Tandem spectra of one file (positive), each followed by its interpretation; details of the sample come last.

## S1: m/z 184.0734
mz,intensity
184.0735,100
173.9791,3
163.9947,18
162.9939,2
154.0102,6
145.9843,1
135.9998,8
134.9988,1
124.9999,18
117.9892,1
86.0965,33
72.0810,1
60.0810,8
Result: Ion formula C5H15NO4P+; adduct and structure open. Estimated probability 0.99. Retention time: 10.0 min. Collision energy 30.
Ranked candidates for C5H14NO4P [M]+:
  Phosphocholine, C[N+](C)(C)CCOP(=O)([O-])O 0.23
  other 0.77
Peak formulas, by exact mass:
  m/z 60.0810 C3H10N+
  m/z 86.0965 C5H12N+ loss of H3PO4
  m/z 124.9999 C2H6O4P+ loss of C3H9N
  m/z 184.0735 C5H15NO4P+ (precursor)

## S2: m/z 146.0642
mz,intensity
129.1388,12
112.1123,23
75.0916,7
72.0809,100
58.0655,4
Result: C6H12NOS+; most likely C6H11NOS as [M+H]+. No structure assigned. Estimated probability 0.91. Retention time: 10.0 min. Collision energy 30.
Ranked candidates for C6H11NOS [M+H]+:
  2-propan-2-yl-1,3-thiazolidin-4-one, CC(C)C1NC(=O)CS1 0.12
  6,6-dimethylthiomorpholin-3-one, CC1(C)CNC(=O)CS1 0.05
  2-propyl-1,3-thiazolidin-4-one, CCCC1NC(=O)CS1 0.04
  other 0.79
Peak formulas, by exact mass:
  m/z 72.0809 C4H10N+ loss of C2H2OS

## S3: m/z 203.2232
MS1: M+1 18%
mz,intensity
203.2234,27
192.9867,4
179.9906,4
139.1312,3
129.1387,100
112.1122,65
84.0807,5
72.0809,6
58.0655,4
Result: Spermine, C10H26N4, [M+H]+, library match (level 2). SMILES NCCCNCCCCNCCCN. Compound class: Organonitrogen compounds. Retention time: 10.0 min. Collision energy 30.
Peak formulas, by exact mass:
  m/z 58.0655 C3H8N+
  m/z 72.0809 C4H10N+
  m/z 84.0807 C5H10N+
  m/z 129.1387 C7H17N2+ loss of C3H10N2
  m/z 203.2234 C10H27N4+ (precursor)

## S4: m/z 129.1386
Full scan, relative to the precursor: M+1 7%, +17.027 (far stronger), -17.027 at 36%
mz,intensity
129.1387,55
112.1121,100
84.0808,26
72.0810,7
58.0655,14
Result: Ion formula C7H17N2+; adduct and structure open. Likely class: Organonitrogen compounds. Possibly formed in the source. Estimated probability 1.00. Retention time: 10.0 min. Collision energy 30.
Peak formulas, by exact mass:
  m/z 58.0655 C3H8N+ loss of C4H9N
  m/z 72.0810 C4H10N+ loss of C3H7N
  m/z 84.0808 C5H10N+ loss of C2H7N
  m/z 112.1121 C7H14N+ loss of NH3
  m/z 129.1387 C7H17N2+ (precursor)

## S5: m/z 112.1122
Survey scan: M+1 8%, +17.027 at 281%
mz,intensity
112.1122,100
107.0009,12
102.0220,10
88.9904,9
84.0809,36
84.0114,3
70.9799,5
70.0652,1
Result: Ion formula C7H14N+; adduct and structure open. Possibly formed in the source. Estimated probability 1.00. Retention time: 10.0 min. Collision energy 30.
Peak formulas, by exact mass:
  m/z 84.0809 C5H10N+ loss of C2H4
  m/z 112.1122 C7H14N+ (precursor)

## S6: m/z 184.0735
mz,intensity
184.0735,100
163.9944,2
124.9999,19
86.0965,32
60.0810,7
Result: C5H15NO4P, seen as [M]+; assigned to Phosphocholine, C[N+](C)(C)CCOP(=O)([O-])O. Estimated probability 0.96. Retention time: 10.0 min. Collision energy 30.
Ranked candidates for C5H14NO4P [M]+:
  Phosphocholine, C[N+](C)(C)CCOP(=O)([O-])O 0.96
  other 0.04
Peak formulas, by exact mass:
  m/z 60.0810 C3H10N+ protonated trimethylamine
  m/z 86.0965 C5H12N+ loss of H3PO4
  m/z 124.9999 C2H6O4P+ loss of C3H9N
  m/z 184.0735 C5H15NO4P+ (precursor)

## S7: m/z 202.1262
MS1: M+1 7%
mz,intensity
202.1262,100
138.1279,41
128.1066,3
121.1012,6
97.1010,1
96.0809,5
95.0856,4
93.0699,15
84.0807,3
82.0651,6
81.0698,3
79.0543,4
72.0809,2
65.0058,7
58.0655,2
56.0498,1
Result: Level 3: C10H19NOS | [M+H]+ | 9-methanesulfinylnonanenitrile or isomer | CS(=O)CCCCCCCCC#N. Belongs to Organosulfur compounds > Sulfoxides. Retention time: 10.0 min. Collision energy 30.
Peak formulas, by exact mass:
  m/z 79.0543 C6H7+
  m/z 81.0698 C6H9+
  m/z 82.0651 C5H8N+
  m/z 93.0699 C7H9+
  m/z 95.0856 C7H11+
  m/z 96.0809 C6H10N+
  m/z 121.1012 C9H13+ loss of CH7NOS
  m/z 138.1279 C9H16N+ loss of CH4OS
  m/z 202.1262 C10H20NOS+ (precursor)

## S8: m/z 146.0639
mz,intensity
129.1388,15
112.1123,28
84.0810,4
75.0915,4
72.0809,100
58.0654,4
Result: C6H12NOS+; most likely C6H11NOS as [M+H]+. No structure assigned. Estimated probability 0.91. Retention time: 10.1 min. Collision energy 30.
Ranked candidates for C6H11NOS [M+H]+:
  2-propan-2-yl-1,3-thiazolidin-4-one, CC(C)C1NC(=O)CS1 0.12
  6,6-dimethylthiomorpholin-3-one, CC1(C)CNC(=O)CS1 0.05
  2-propyl-1,3-thiazolidin-4-one, CCCC1NC(=O)CS1 0.04
  other 0.79
Peak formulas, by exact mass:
  m/z 72.0809 C4H10N+ loss of C2H2OS

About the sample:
Sample origin: Arabidopsis thaliana
Acquired on: Thermo Q Exactive HF hybrid Orbitrap
Sample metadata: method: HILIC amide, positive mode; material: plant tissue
Dataset: Arabidopsis Nit1 knockout metabolomics
